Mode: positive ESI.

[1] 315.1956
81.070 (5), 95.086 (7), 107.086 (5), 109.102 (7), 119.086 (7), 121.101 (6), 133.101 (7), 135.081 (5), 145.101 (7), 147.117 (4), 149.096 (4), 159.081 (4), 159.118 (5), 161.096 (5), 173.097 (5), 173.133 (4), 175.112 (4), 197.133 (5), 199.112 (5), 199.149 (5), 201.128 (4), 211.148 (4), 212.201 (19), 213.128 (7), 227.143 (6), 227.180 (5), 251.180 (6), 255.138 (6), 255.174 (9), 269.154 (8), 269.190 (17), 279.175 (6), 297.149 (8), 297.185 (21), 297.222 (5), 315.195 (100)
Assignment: Composition C20H27O3+; not identified further. Confidence 1.00. It comes off at 17.7 min.
Assigned peaks: 81.070: C6H9+; 95.086: C7H11+; 107.086: C8H11+; 109.102: C8H13+; 119.086: C9H11+; 121.101: C9H13+; 133.101: C10H13+; 135.081: C9H11O+; 145.101: C11H13+; 147.117: C11H15+; 149.096: C10H13O+; 159.081: C11H11O+; 159.118: C12H15+; 161.096: C11H13O+; 173.097: C12H13O+; 173.133: C13H17+; 175.112: C12H15O+; 197.133: C15H17+; 199.112: C14H15O+; 199.149: C15H19+; 201.128: C14H17O+; 211.148: C16H19+; 213.128: C15H17O+; 227.143: C16H19O+ (C4H8O2 lost); 227.180: C17H23+ (C3H4O3 lost); 251.180: C19H23+ (CH2O2 + H2O lost); 255.138: C17H19O2+ (C3H8O lost); 255.174: C18H23O+ (C2H4O2 lost); 269.154: C18H21O2+ (C2H6O lost); 269.190: C19H25O+ (CH2O2 lost); 279.175: C20H23O+ (2 H2O lost); 297.185: C20H25O2+ (H2O lost); 315.195: C20H27O3+ precursor

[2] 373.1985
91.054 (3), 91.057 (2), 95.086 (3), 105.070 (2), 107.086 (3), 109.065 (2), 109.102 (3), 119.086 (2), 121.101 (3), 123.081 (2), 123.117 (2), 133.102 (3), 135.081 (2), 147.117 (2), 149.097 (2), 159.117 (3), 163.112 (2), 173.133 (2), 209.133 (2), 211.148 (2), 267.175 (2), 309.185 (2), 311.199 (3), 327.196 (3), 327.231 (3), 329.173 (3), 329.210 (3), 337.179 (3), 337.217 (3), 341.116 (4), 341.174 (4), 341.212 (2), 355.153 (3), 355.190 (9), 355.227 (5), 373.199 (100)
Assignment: Composition C20H30NaO5+; not identified further. Confidence 0.97. It comes off at 17.5 min.
Possible structures for C20H30O5 [M+Na]+ (probability): Andrographolide, C=C1CCC2C(C)(CO)C(O)CCC2(C)C1CC=C1C(=O)OCC1O (0.35); none of these (0.65)
Assigned peaks: 91.054: C7H7+; 95.086: C7H11+; 105.070: C8H9+; 107.086: C8H11+; 109.065: C7H9O+; 109.102: C8H13+; 119.086: C9H11+; 121.101: C9H13+; 123.081: C8H11O+; 123.117: C9H15+; 133.102: C10H13+; 135.081: C9H11O+; 147.117: C11H15+; 149.097: C10H13O+; 159.117: C12H15+; 163.112: C11H15O+; 173.133: C13H17+; 211.148: C16H19+; 267.175: C19H23O+; 311.199: C19H28NaO2+ (CH2O3 lost); 329.173: C18H26NaO4+ (C2H4O lost); 329.210: C19H30NaO3+ (CO2 lost); 341.174: C19H26NaO4+ (CH4O lost); 355.190: C20H28NaO4+ (H2O lost); 373.199: C20H30NaO5+ precursor

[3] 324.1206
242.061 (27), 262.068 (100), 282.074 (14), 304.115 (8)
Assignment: C17H16F3NO2, seen as [M+H]+. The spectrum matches Flutolanil, CC(C)Oc1cccc(NC(=O)c2ccccc2C(F)(F)F)c1 (MSI level 2). It comes off at 17.5 min.
Assigned peaks: 262.068: C14H10F2NO2+ (C3H7F lost); 282.074: C14H11F3NO2+ (C3H6 lost); 304.115: C17H16F2NO2+ (HF lost)

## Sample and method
Instrument: Q Exactive HF
Setting: river, Luxembourg monitoring
Method: LC-HRMS Q Exactive HF, positive mode
Material: river surface water
Extract: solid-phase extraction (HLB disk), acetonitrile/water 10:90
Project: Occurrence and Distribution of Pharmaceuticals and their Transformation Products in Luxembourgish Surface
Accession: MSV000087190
